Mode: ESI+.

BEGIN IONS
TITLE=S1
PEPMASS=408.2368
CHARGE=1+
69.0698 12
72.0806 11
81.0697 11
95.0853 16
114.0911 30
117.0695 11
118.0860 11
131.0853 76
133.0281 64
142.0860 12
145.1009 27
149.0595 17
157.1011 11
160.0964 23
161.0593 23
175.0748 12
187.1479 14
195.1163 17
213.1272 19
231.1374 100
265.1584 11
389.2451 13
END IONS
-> C22H34NO6+; most likely C22H33NO6 as [M+H]+. No structure assigned. Estimated probability 0.98. Retention 5.0 min.
Possible structures for C22H33NO6 [M+H]+ (probability): 46% Berkedrimane B, CC(=O)NC(C(=O)OC1CCC(C)(C)C2CC=C3C(=O)OCC3(O)C12C)C(C)C; 8% Minioluteumide D, CC(=O)NC(C(=O)OC1CCC(C)(C)C2CC(O)C3=C(COC3=O)C12C)C(C)C; 46% none of these
Assigned peaks: 265.1584 C19H21O+ (C3H13NO5 lost); 231.1374 C15H19O2+ (C7H15NO4 lost); 213.1272 C15H17O+ (C7H17NO5 lost); 195.1163 C15H15+; 187.1479 C14H19+; 175.0748 C11H11O2+; 161.0593 C10H9O2+; 160.0964 C7H14NO3+; 157.1011 C12H13+; 149.0595 C9H9O2+; 145.1009 C11H13+; 142.0860 C7H12NO2+; 133.0281 C8H5O2+; 131.0853 C10H11+; 118.0860 C5H12NO2+; 117.0695 C9H9+; 114.0911 C6H12NO+; 95.0853 C7H11+; 81.0697 C6H9+; 72.0806 C4H10N+; 69.0698 C5H9+

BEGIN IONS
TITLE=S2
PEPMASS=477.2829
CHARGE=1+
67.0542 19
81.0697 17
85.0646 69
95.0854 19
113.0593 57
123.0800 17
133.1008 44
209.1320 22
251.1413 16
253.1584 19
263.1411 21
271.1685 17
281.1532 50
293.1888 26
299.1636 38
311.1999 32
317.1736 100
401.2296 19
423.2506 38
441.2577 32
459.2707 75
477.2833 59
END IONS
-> Composition C27H41O7+; not identified further. Estimated probability 1.00. Retention 5.0 min.
Assigned peaks: 477.2833 C27H41O7+ precursor; 423.2506 C27H35O4+ (3 H2O lost); 317.1736 C19H25O4+ (C8H16O3 lost); 311.1999 C21H27O2+ (C6H14O5 lost); 299.1636 C19H23O3+ (C8H18O4 lost); 271.1685 C18H23O2+; 253.1584 C18H21O+; 209.1320 C16H17+; 133.1008 C10H13+; 123.0800 C8H11O+; 113.0593 C6H9O2+; 95.0854 C7H11+; 85.0646 C5H9O+; 81.0697 C6H9+; 67.0542 C5H7+

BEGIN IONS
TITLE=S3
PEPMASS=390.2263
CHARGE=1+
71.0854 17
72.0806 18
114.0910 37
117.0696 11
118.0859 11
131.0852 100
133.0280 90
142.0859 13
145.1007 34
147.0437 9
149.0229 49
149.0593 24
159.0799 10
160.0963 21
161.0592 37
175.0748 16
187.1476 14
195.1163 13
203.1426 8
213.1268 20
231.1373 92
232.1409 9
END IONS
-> Composition C22H32NO5+; not identified further. Estimated probability 1.00. Retention 5.0 min.
Assigned peaks: 231.1373 C15H19O2+ (C7H13NO3 lost); 213.1268 C15H17O+ (C7H15NO4 lost); 203.1426 C14H19O+ (C8H13NO4 lost); 195.1163 C15H15+ (C7H17NO5 lost); 187.1476 C14H19+; 175.0748 C11H11O2+; 161.0592 C10H9O2+; 160.0963 C7H14NO3+; 159.0799 C11H11O+; 149.0593 C9H9O2+; 149.0229 C8H5O3+; 147.0437 C9H7O2+; 145.1007 C11H13+; 142.0859 C7H12NO2+; 133.0280 C8H5O2+; 131.0852 C10H11+; 118.0859 C5H12NO2+; 117.0696 C9H9+; 114.0910 C6H12NO+; 72.0806 C4H10N+; 71.0854 C5H11+

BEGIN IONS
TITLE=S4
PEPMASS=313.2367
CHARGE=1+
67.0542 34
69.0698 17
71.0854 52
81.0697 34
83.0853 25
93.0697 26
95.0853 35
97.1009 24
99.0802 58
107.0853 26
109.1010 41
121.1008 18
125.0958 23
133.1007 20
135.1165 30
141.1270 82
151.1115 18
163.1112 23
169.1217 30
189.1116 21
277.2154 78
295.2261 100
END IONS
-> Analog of FA 18:2;O; mass difference +15.9949, +O. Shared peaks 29, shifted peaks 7. Formula C18H32O4, [M+H]+. The link is tentative. Retention 5.0 min.
Assigned peaks: 295.2261 C18H31O3+ (H2O lost); 277.2154 C18H29O2+ (2 H2O lost); 169.1217 C10H17O2+ (C8H16O2 lost); 163.1112 C11H15O+ (C7H18O3 lost); 151.1115 C10H15O+ (C8H18O3 lost); 135.1165 C10H15+ (C8H18O4 lost); 133.1007 C10H13+ (C8H20O4 lost); 125.0958 C8H13O+ (C10H20O3 lost); 109.1010 C8H13+; 107.0853 C8H11+; 99.0802 C6H11O+; 97.1009 C7H13+; 95.0853 C7H11+; 93.0697 C7H9+; 83.0853 C6H11+; 81.0697 C6H9+; 71.0854 C5H11+; 69.0698 C5H9+; 67.0542 C5H7+

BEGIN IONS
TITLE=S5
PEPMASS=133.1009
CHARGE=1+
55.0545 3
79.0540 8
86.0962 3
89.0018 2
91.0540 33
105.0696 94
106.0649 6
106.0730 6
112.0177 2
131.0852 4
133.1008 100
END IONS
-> Composition C10H13+; not identified further. Estimated probability 1.00. Retention 4.9 min.
Assigned peaks: 133.1008 C10H13+ precursor; 105.0696 C8H9+ (C2H4 lost); 91.0540 C7H7+ (C3H6 lost); 79.0540 C6H7+ (C4H6 lost)

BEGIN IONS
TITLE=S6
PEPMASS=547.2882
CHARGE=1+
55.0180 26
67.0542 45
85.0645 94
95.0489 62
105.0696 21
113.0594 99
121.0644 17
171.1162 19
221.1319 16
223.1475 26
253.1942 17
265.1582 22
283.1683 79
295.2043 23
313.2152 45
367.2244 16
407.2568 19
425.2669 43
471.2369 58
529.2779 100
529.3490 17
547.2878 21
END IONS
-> Composition C30H43O9+; not identified further. Estimated probability 0.93. Retention 5.0 min.
Assigned peaks: 547.2878 C30H43O9+ precursor; 529.2779 C30H41O8+ (H2O lost); 471.2369 C27H35O7+ (C3H8O2 lost); 425.2669 C27H37O4+ (C3H6O5 lost); 407.2568 C27H35O3+ (C3H8O6 lost); 313.2152 C21H29O2+; 295.2043 C21H27O+; 283.1683 C19H23O2+; 265.1582 C19H21O+; 253.1942 C19H25+; 223.1475 C17H19+; 221.1319 C17H17+; 171.1162 C13H15+; 121.0644 C8H9O+; 113.0594 C6H9O2+; 105.0696 C8H9+; 95.0489 C6H7O+; 85.0645 C5H9O+; 67.0542 C5H7+; 55.0180 C3H3O+

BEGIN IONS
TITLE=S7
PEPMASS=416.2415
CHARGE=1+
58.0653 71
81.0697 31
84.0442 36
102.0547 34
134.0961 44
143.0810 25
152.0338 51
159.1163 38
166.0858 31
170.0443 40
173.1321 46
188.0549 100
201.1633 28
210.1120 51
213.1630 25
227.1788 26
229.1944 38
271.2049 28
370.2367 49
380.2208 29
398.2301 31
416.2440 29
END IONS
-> C24H34NO5+; most likely C24H33NO5 as [M+H]+. No structure assigned. Estimated probability 0.97. Retention 4.9 min.
Assigned peaks: 416.2440 C24H34NO5+ precursor; 380.2208 C24H30NO3+ (2 H2O lost); 370.2367 C23H32NO3+ (CH2O2 lost); 271.2049 C19H27O+ (C5H7NO4 lost); 229.1944 C17H25+ (C7H9NO5 lost); 227.1788 C17H23+ (C7H11NO5 lost); 213.1630 C16H21+; 210.1120 C11H16NO3+; 201.1633 C15H21+; 188.0549 C7H10NO5+; 173.1321 C13H17+; 170.0443 C7H8NO4+; 166.0858 C9H12NO2+; 159.1163 C12H15+; 152.0338 C7H6NO3+; 134.0961 C9H12N+; 102.0547 C4H8NO2+; 84.0442 C4H6NO+; 81.0697 C6H9+; 58.0653 C3H8N+

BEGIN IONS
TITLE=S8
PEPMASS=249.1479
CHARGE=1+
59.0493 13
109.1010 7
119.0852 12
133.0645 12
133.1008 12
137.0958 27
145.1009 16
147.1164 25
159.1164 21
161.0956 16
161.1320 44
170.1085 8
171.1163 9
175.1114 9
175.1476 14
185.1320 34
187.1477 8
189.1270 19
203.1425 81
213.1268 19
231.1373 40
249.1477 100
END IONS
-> C15H21O3+; most likely C15H20O3 as [M+H]+. No structure assigned. Class: Prenol lipids. Estimated probability 0.96. Retention 4.9 min.
Assigned peaks: 249.1477 C15H21O3+ precursor; 231.1373 C15H19O2+ (H2O lost); 213.1268 C15H17O+ (2 H2O lost); 203.1425 C14H19O+ (CH2O2 lost); 189.1270 C13H17O+ (C2H4O2 lost); 187.1477 C14H19+ (CH2O3 lost); 185.1320 C14H17+ (CH2O2 + H2O lost); 175.1476 C13H19+ (C2H2O3 lost); 175.1114 C12H15O+ (C3H6O2 lost); 171.1163 C13H15+ (C2H6O3 lost); 161.1320 C12H17+ (C3H4O3 lost); 161.0956 C11H13O+ (C4H8O2 lost); 159.1164 C12H15+ (C3H6O3 lost); 147.1164 C11H15+ (C4H6O3 lost); 145.1009 C11H13+ (C4H8O3 lost); 137.0958 C9H13O+ (C6H8O2 lost); 133.1008 C10H13+ (C5H8O3 lost); 133.0645 C9H9O+ (C6H12O2 lost); 119.0852 C9H11+ (C6H10O3 lost); 109.1010 C8H13+ (C7H8O3 lost); 59.0493 C3H7O+ (C12H14O2 lost)

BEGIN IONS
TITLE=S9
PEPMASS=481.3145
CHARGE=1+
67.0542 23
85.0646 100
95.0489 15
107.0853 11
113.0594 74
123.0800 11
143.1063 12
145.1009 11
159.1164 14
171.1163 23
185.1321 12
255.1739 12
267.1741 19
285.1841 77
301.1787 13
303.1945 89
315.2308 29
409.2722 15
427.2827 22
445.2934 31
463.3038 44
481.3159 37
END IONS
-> C27H45O7+; most likely C27H44O7 as [M+H]+. No structure assigned. Estimated probability 0.93. Retention 4.9 min.
Assigned peaks: 481.3159 C27H45O7+ precursor; 463.3038 C27H43O6+ (H2O lost); 445.2934 C27H41O5+ (2 H2O lost); 427.2827 C27H39O4+ (3 H2O lost); 409.2722 C27H37O3+ (H8O4 lost); 315.2308 C21H31O2+ (C6H14O5 lost); 303.1945 C19H27O3+ (C8H18O4 lost); 255.1739 C18H23O+; 185.1321 C14H17+; 171.1163 C13H15+; 159.1164 C12H15+; 145.1009 C11H13+; 143.1063 C8H15O2+; 123.0800 C8H11O+; 113.0594 C6H9O2+; 107.0853 C8H11+; 95.0489 C6H7O+; 85.0646 C5H9O+; 67.0542 C5H7+

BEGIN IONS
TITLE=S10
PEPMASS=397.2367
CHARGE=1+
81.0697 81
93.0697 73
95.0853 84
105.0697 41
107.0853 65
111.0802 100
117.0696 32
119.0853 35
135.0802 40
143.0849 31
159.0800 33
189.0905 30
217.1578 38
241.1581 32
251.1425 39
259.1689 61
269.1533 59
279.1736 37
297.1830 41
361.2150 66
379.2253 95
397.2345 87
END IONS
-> Composition C25H33O4+; not identified further. Estimated probability 1.00. Retention 5.0 min.
Assigned peaks: 397.2345 C25H33O4+ precursor; 379.2253 C25H31O3+ (H2O lost); 361.2150 C25H29O2+ (2 H2O lost); 279.1736 C20H23O+ (C5H10O3 lost); 269.1533 C18H21O2+ (C7H12O2 lost); 259.1689 C17H23O2+ (C8H10O2 lost); 251.1425 C18H19O+ (C7H14O3 lost); 241.1581 C17H21O+ (C8H12O3 lost); 217.1578 C15H21O+ (C10H12O3 lost); 189.0905 C12H13O2+; 159.0800 C11H11O+; 143.0849 C11H11+; 135.0802 C9H11O+; 119.0853 C9H11+; 117.0696 C9H9+; 111.0802 C7H11O+; 107.0853 C8H11+; 105.0697 C8H9+; 95.0853 C7H11+; 93.0697 C7H9+; 81.0697 C6H9+

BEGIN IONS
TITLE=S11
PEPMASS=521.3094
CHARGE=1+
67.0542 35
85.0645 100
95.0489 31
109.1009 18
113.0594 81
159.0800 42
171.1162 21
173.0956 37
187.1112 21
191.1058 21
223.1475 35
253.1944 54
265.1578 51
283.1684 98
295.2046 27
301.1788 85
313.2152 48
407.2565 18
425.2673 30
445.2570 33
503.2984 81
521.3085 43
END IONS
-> Composition C29H45O8+; not identified further. Estimated probability 1.00. Retention 5.0 min.
Assigned peaks: 521.3085 C29H45O8+ precursor; 503.2984 C29H43O7+ (H2O lost); 445.2570 C26H37O6+ (C3H8O2 lost); 425.2673 C27H37O4+ (C2H8O4 lost); 407.2565 C27H35O3+ (C2H10O5 lost); 313.2152 C21H29O2+; 301.1788 C19H25O3+; 295.2046 C21H27O+; 283.1684 C19H23O2+; 265.1578 C19H21O+; 253.1944 C19H25+; 223.1475 C17H19+; 191.1058 C12H15O2+; 187.1112 C13H15O+; 173.0956 C12H13O+; 171.1162 C13H15+; 159.0800 C11H11O+; 113.0594 C6H9O2+; 109.1009 C8H13+; 95.0489 C6H7O+; 85.0645 C5H9O+; 67.0542 C5H7+

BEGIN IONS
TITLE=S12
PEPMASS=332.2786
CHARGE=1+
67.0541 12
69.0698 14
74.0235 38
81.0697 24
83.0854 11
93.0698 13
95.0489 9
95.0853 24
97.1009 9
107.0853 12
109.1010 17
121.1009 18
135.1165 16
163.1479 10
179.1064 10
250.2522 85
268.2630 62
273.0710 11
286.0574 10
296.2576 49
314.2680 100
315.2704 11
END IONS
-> C18H38NO4+; most likely C18H37NO4 as [M+H]+. No structure assigned. Estimated probability 0.98. Retention 4.9 min.
Possible structures for C18H37NO4 [M+H]+ (probability): 10% Simplifungin, CCCCCCC(O)CCCCCCCCC(O)C(N)C(=O)O; 3% CCCCCCCCCCCCCC(O)CC(O)C(N)C(=O)O (in silico); 87% none of these
Assigned peaks: 314.2680 C18H36NO3+ (H2O lost); 296.2576 C18H34NO2+ (2 H2O lost); 268.2630 C17H34NO+ (CH2O2 + H2O lost); 250.2522 C17H32N+ (CH6O4 lost); 179.1064 C11H15O2+ (C7H23NO2 lost); 163.1479 C12H19+ (C6H19NO4 lost); 135.1165 C10H15+ (C8H23NO4 lost); 109.1010 C8H13+; 107.0853 C8H11+; 97.1009 C7H13+; 95.0853 C7H11+; 95.0489 C6H7O+; 93.0698 C7H9+; 83.0854 C6H11+; 81.0697 C6H9+; 74.0235 C2H4NO2+; 69.0698 C5H9+; 67.0541 C5H7+

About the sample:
Organism: Alternaria
Mass spectrometer: Q Exactive
Time: 3 weeks
Method: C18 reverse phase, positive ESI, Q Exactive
Material: fungal culture extract
Extract: ethyl acetate
Dataset: Chemical and Genetic Fungal Diversity
MassIVE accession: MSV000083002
